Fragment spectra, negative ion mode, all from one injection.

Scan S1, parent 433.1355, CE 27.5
intense, 50-100%:
433.135 [C18H25O12- precursor]
moderate, 10-50%:
123.009, 125.025 [C6H5O3-], 151.004, 169.014 [C7H5O5-]
faint, 0-10%:
59.014 [C2H3O2-], 71.014 [C3H3O2-], 101.025 [C4H5O3-], 107.014, 139.004
ID: Likely formula C18H26O12 ([M-H]-, ion C18H25O12-). Confidence 1.00.

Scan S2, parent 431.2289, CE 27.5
intense, 50-100%:
59.014 [C2H3O2-]
moderate, 10-50%:
61.988, 208.996, 268.038, 269.046
faint, 0-10%:
71.014 [C3H3O2-], 101.024 [C4H5O3-], 113.025 [C5H5O3-], 161.046 [C6H9O5-], 371.207 [C19H31O7- loss of C2H4O2]
ID: Composition C21H35O9-; not identified further. Confidence 0.98.

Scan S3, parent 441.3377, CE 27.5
intense, 50-100%:
441.338 [C29H45O3- precursor]
moderate, 10-50%:
191.144 [C13H19O-], 423.327 [C29H43O2- loss of H2O]
faint, 0-10%:
71.050 [C4H7O-], 97.066 [C6H9O-], 111.082 [C7H11O-], 189.129 [C13H17O-], 289.217 [C19H29O2- loss of C10H16O], 421.312, 424.331
ID: Composition C29H45O3-; not identified further. Confidence 1.00.

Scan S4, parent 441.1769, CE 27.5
intense, 50-100%:
59.014 [C2H3O2-], 71.014 [C3H3O2-], 89.025 [C3H5O3-], 169.014 [C7H5O5-], 441.178 [C21H29O10- precursor]
moderate, 10-50%:
101.025 [C4H5O3-], 113.025 [C5H5O3-], 119.035 [C4H7O4-], 125.025 [C6H5O3-], 330.132 [C15H22O8-•]
ID: Likely formula C21H30O10 ([M-H]-, ion C21H29O10-). Likely class: Prenol lipids. Confidence 0.96.
Structure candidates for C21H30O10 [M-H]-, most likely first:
45% CC(C=CC1(O)C(C)=CC(=O)CC1(C)COC1OC(CO)C(O)C(O)C1O)=CC(=O)O
11% CC(C=CC1(O)C(COC2OC(CO)C(O)C(O)C2O)=CC(=O)CC1(C)C)=CC(=O)O
44% not listed

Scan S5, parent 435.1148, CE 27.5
intense, 50-100%:
435.115 [C17H23O13- precursor]
moderate, 10-50%:
123.009, 125.025 [C6H5O3-], 151.004, 169.014 [C7H5O5-]
faint, 0-10%:
59.014 [C2H3O2-], 71.014 [C3H3O2-], 101.025 [C4H5O3-], 107.014, 139.004
ID: Composition C17H23O13-; not identified further. Confidence 1.00.

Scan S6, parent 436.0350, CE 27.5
intense, 50-100%:
142.066 [C10H8N-], 222.023 [C10H8NO3S-]
moderate, 10-50%:
436.035 [C18H14NO10S- precursor]
faint, 0-10%:
59.014 [C2H3O2-], 61.988, 79.957, 125.025 [C6H5O3-], 143.070, 169.015 [C7H5O5-], 266.013 [C11H8NO5S- loss of C7H6O5]
ID: Level 4: C18H15NO10S | [M-H]-.

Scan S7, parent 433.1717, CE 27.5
intense, 50-100%:
59.014 [C2H3O2-], 373.150 [C17H25O9- loss of C2H4O2]
moderate, 10-50%:
71.014 [C3H3O2-], 73.030 [C3H5O2-], 85.030 [C4H5O2-], 101.025 [C4H5O3-], 113.025 [C5H5O3-], 161.046 [C6H9O5-], 181.087 [C10H13O3-]
faint, 0-10%:
89.025 [C3H5O3-]
ID: Composition C19H29O11-; not identified further. Confidence 1.00.

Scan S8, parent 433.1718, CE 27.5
intense, 50-100%:
59.014 [C2H3O2-], 373.150 [C17H25O9- loss of C2H4O2]
moderate, 10-50%:
71.014 [C3H3O2-], 73.030 [C3H5O2-], 85.030 [C4H5O2-], 89.025 [C3H5O3-], 101.025 [C4H5O3-], 113.025 [C5H5O3-], 161.046 [C6H9O5-], 181.087 [C10H13O3-]
ID: Composition C19H29O11-; not identified further. Confidence 1.00.

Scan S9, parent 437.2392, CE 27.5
intense, 50-100%:
71.014 [C3H3O2-], 101.025 [C4H5O3-], 305.197 [C15H29O6- loss of C5H8O4], 437.239 [C20H37O10- precursor]
moderate, 10-50%:
59.014 [C2H3O2-], 73.030 [C3H5O2-], 85.030 [C4H5O2-], 89.025 [C3H5O3-], 113.025 [C5H5O3-], 161.046 [C6H9O5-]
ID: Composition C20H37O10-; not identified further. Likely class: Fatty Acyls. Confidence 1.00.

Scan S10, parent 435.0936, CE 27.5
intense, 50-100%:
123.009, 125.025 [C6H5O3-], 151.004, 169.014 [C7H5O5-]
moderate, 10-50%:
59.014 [C2H3O2-], 71.014 [C3H3O2-], 107.014, 121.030 [C7H5O2-], 135.045 [C8H7O2-], 139.004
ID: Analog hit: [(2S,3R,4S,5S,6R)-3,4,5-trihydroxy-6-[[(E)-3-phenylprop-2-enoyl]oxymethyl]oxan-2-yl] 3,4,5-trihydroxybenzoate | O=C(C=Cc1ccccc1)OCC1OC(OC(=O)c2cc(O)c(O)c(O)c2)C(O)C(O)C1O | [M-H]- | delta -26.0157 | -C2H2. Formula C20H20O11, [M-H]-. Suggests C2H2 fewer.

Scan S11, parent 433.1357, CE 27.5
intense, 50-100%:
433.135 [C18H25O12- precursor]
moderate, 10-50%:
59.014 [C2H3O2-], 71.014 [C3H3O2-], 123.009, 125.025 [C6H5O3-], 151.004, 161.046 [C6H9O5-], 169.014 [C7H5O5-], 181.087 [C10H13O3-], 373.150
ID: Likely formula C18H26O12 ([M-H]-, ion C18H25O12-). Confidence 0.97.

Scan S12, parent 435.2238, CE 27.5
intense, 50-100%:
59.014 [C2H3O2-], 71.014 [C3H3O2-], 89.025 [C3H5O3-], 149.046 [C5H9O5-]
moderate, 10-50%:
73.030 [C3H5O2-], 99.009 [C4H3O3-], 101.025 [C4H5O3-], 113.025 [C5H5O3-], 131.035 [C5H7O4-], 435.224 [C20H35O10- precursor]
ID: Likely formula C20H36O10 ([M-H]-, ion C20H35O10-). Confidence 0.98.

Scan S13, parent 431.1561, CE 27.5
intense, 50-100%:
59.014 [C2H3O2-], 169.014 [C7H5O5-]
moderate, 10-50%:
117.056 [C5H9O3-], 123.009, 125.025 [C6H5O3-], 138.020, 138.056, 151.004, 209.082 [C11H13O4-], 431.161 [C19H27O11- precursor]
ID: Likely formula C19H28O11 ([M-H]-, ion C19H27O11-). Confidence 0.95.

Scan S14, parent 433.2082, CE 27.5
intense, 50-100%:
59.014 [C2H3O2-], 71.014 [C3H3O2-], 89.025 [C3H5O3-]
moderate, 10-50%:
73.030 [C3H5O2-], 99.009 [C4H3O3-], 101.025 [C4H5O3-], 113.025 [C5H5O3-], 131.035 [C5H7O4-], 149.046 [C5H9O5-], 433.207 [C20H33O10- precursor]
ID: Likely formula C20H34O10 ([M-H]-, ion C20H33O10-). Confidence 0.96.

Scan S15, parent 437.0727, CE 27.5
intense, 50-100%:
169.014 [C7H5O5-], 437.072 [C19H17O12- precursor]
moderate, 10-50%:
108.022 [C6H4O2-•], 109.030 [C6H5O2-], 125.025 [C6H5O3-], 151.004, 152.012 [C7H4O4-•], 153.020 [C7H5O4-], 283.046 [C12H11O8- loss of C7H6O4], 419.061 [C19H15O11- loss of H2O]
ID: Composition C19H17O12-; not identified further. Confidence 1.00.

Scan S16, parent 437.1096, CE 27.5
intense, 50-100%:
125.025 [C6H5O3-], 169.014 [C7H5O5-], 437.111 [C20H21O11- precursor]
moderate, 10-50%:
107.014, 119.050 [C8H7O-], 121.030 [C7H5O2-], 123.009, 123.045 [C7H7O2-], 275.020 [C13H7O7- loss of C7H14O4], 313.057 [C13H13O9- loss of C7H8O2]
ID: Likely formula C20H22O11 ([M-H]-, ion C20H21O11-). Confidence 0.97.

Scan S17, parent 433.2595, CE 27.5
intense, 50-100%:
145.030 [C9H5O2-]
moderate, 10-50%:
117.035 [C8H5O-], 119.050 [C8H7O-], 163.040 [C9H7O3-], 433.260 [C25H37O6- precursor]
faint, 0-10%:
59.014, 146.033, 287.223 [C16H31O4- loss of C9H6O2], 299.991, 300.999
ID: Likely formula C25H38O6 ([M-H]-, ion C25H37O6-). Confidence 0.99.
Structure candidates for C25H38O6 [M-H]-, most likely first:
4% O=C(O)CCCCCCCC(O)CCCCCCCOC(=O)C=Cc1ccc(O)cc1 (in silico)
4% O=C(O)CCCCCCCCC(O)CCCCCCOC(=O)C=Cc1ccc(O)cc1 (in silico)
3% O=C(O)CCCCCCCCC(CCCCCCO)OC(=O)C=Cc1ccc(O)cc1 (in silico)
89% not listed

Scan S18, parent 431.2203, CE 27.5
intense, 50-100%:
78.959 [O3P-], 152.996 [C3H6O5P-]
moderate, 10-50%:
431.220 [C21H36O7P- precursor]
faint, 0-10%:
96.970 [H2O4P-]
ID: Lipid LPA 18:3 (C21H37O7P, [M-H]-); chains and positions are not fixed. Confidence 0.97.

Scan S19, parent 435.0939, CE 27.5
intense, 50-100%:
125.025 [C6H5O3-], 169.014 [C7H5O5-]
moderate, 10-50%:
59.014 [C2H3O2-], 121.030 [C7H5O2-], 435.093 [C20H19O11- precursor]
faint, 0-10%:
71.014 [C3H3O2-], 89.025 [C3H5O3-], 124.017, 168.007, 302.034
ID: Likely formula C20H20O11 ([M-H]-, ion C20H19O11-). Confidence 0.98.
Structure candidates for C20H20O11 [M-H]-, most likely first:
11% O=C(OCC1OC(OC(=O)c2cc(O)c(O)c(O)c2)C(O)C(O)C1O)c1ccccc1 (in silico)
3% O=C(OC1OC(CO)C(O)C(O)C1OC(=O)c1ccccc1)c1cc(O)c(O)c(O)c1 (in silico)
86% not listed

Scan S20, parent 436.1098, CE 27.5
intense, 50-100%:
373.114
moderate, 10-50%:
59.014 [C2H3O2-], 61.988, 123.009, 125.025 [C6H5O3-], 151.004, 169.014 [C7H5O5-]
faint, 0-10%:
274.011, 275.020 [C13H7O7- loss of C3H15NO6], 374.116
ID: Precursor ion composition C16H22NO13-; no structure assigned.

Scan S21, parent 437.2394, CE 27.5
intense, 50-100%:
71.014 [C3H3O2-], 101.025 [C4H5O3-], 305.197 [C15H29O6- loss of C5H8O4], 437.239 [C20H37O10- precursor]
moderate, 10-50%:
59.014 [C2H3O2-], 73.030 [C3H5O2-], 85.030 [C4H5O2-], 99.009 [C4H3O3-], 113.025 [C5H5O3-], 161.046 [C6H9O5-]
ID: Composition C20H37O10-; not identified further. Likely class: Fatty Acyls. Confidence 1.00.

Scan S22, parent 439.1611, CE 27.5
intense, 50-100%:
160.017, 175.040 [C10H7O3-], 439.161 [C21H27O10- precursor]
moderate, 10-50%:
59.014 [C2H3O2-], 132.022, 134.038 [C8H6O2-•], 193.051 [C10H9O4-]
faint, 0-10%:
71.014 [C3H3O2-], 133.030 [C8H5O2-], 379.234
ID: Likely formula C21H28O10 ([M-H]-, ion C21H27O10-). Likely class: Fatty Acyls. Confidence 0.97.

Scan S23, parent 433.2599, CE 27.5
intense, 50-100%:
145.030 [C9H5O2-]
moderate, 10-50%:
117.035 [C8H5O-], 119.050 [C8H7O-], 163.040 [C9H7O3-], 433.260 [C25H37O6- precursor]
faint, 0-10%:
146.033, 287.223 [C16H31O4- loss of C9H6O2]
ID: Likely formula C25H38O6 ([M-H]-, ion C25H37O6-). Confidence 0.99.
Structure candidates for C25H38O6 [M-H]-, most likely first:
4% O=C(O)CCCCCCCC(O)CCCCCCCOC(=O)C=Cc1ccc(O)cc1 (in silico)
4% O=C(O)CCCCCCCCC(O)CCCCCCOC(=O)C=Cc1ccc(O)cc1 (in silico)
3% O=C(O)CCCCCCCCC(CCCCCCO)OC(=O)C=Cc1ccc(O)cc1 (in silico)
89% not listed

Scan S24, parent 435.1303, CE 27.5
intense, 50-100%:
167.035 [C8H7O4-], 273.077 [C15H13O5- loss of C6H10O5]
moderate, 10-50%:
81.035 [C5H5O-], 119.050 [C8H7O-], 123.045 [C7H7O2-], 125.025 [C6H5O3-]
faint, 0-10%:
93.035 [C6H5O-], 179.035 [C9H7O4-], 274.080, 435.127 [C21H23O10- precursor]
ID: Level 2: Phloridzin | C21H24O10 | [M-H]- | O=C(CCc1ccc(O)cc1)c1c(O)cc(O)cc1OC1OC(CO)C(O)C(O)C1O Isomers are not excluded.

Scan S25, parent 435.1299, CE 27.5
intense, 50-100%:
435.130 [C21H23O10- precursor]
moderate, 10-50%:
59.014 [C2H3O2-], 123.009, 125.025 [C6H5O3-], 151.004, 169.014 [C7H5O5-]
faint, 0-10%:
61.988, 107.014, 139.004, 211.025 [C9H7O6-]
ID: Composition C21H23O10-; not identified further. Likely class: Benzene and substituted derivatives. Confidence 1.00.

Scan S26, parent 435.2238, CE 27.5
intense, 50-100%:
213.150 [C12H21O3-]
moderate, 10-50%:
59.014 [C2H3O2-]
faint, 0-10%:
183.139 [C11H19O2-], 195.139 [C12H19O2-], 214.153, 274.109
ID: Composition C20H35O10-; not identified further. Likely class: Fatty Acyls. Confidence 0.99.

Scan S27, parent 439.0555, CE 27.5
intense, 50-100%:
182.022 [C8H6O5-•], 197.046 [C9H9O5-]
moderate, 10-50%:
96.960 [HO4S-], 123.009, 125.025 [C6H5O3-], 166.999, 169.014 [C7H5O5-], 241.003 [C6H9O8S- loss of C9H10O5], 313.057 [C13H13O9- loss of C2H6O4S]
faint, 0-10%:
138.032
ID: Composition C15H19O13S-; not identified further. Confidence 1.00.

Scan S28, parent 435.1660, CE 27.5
intense, 50-100%:
165.019 [C8H5O4-], 180.043 [C9H8O4-•], 195.066 [C10H11O4-], 225.077 [C11H13O5-]
moderate, 10-50%:
59.014 [C2H3O2-], 137.025 [C7H5O3-], 169.015 [C7H5O5-], 179.035 [C9H7O4-], 210.053 [C10H10O5-•], 387.145 [C21H23O7- loss of CH4O2]
ID: Likely formula C22H28O9 ([M-H]-, ion C22H27O9-). Confidence 0.98.
Structure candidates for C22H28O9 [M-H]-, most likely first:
43% COc1cc(C(O)C(CO)Oc2c(OC)cc(C=CCO)cc2OC)cc(OC)c1O
57% not listed

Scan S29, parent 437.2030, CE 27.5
intense, 50-100%:
71.014 [C3H3O2-], 101.025 [C4H5O3-], 305.161 [C14H25O7- loss of C5H8O4], 437.203 [C19H33O11- precursor]
moderate, 10-50%:
59.014 [C2H3O2-], 73.030 [C3H5O2-], 85.030 [C4H5O2-], 89.025 [C3H5O3-], 113.025 [C5H5O3-], 161.046 [C6H9O5-]
ID: Level 3: related to the [M-H]- ion of 1-Octen-3-yl primeveroside, C=CC(CCCCC)OC1OC(COC2OCC(O)C(O)C2O)C(O)C(O)C1O, with +O (+15.9949 Da). Likely C19H34O11, observed as [M-H]-. Suggests an extra oxygen (hydroxylated or oxidized form).

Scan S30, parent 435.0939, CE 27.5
intense, 50-100%:
125.025 [C6H5O3-], 169.014 [C7H5O5-]
moderate, 10-50%:
59.014 [C2H3O2-], 121.030 [C7H5O2-], 435.093 [C20H19O11- precursor]
faint, 0-10%:
71.014 [C3H3O2-], 89.025 [C3H5O3-], 124.017, 168.007, 302.034
ID: Likely formula C20H20O11 ([M-H]-, ion C20H19O11-). Confidence 0.98.
Structure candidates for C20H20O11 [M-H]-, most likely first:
11% O=C(OCC1OC(OC(=O)c2cc(O)c(O)c(O)c2)C(O)C(O)C1O)c1ccccc1 (in silico)
3% O=C(OC1OC(CO)C(O)C(O)C1OC(=O)c1ccccc1)c1cc(O)c(O)c(O)c1 (in silico)
86% not listed

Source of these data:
Organism listed for the study: Punica granatum
MS platform: Q Exactive
Title: Reference metabolome of Punica granatum, several tissues, redundant spectra removed
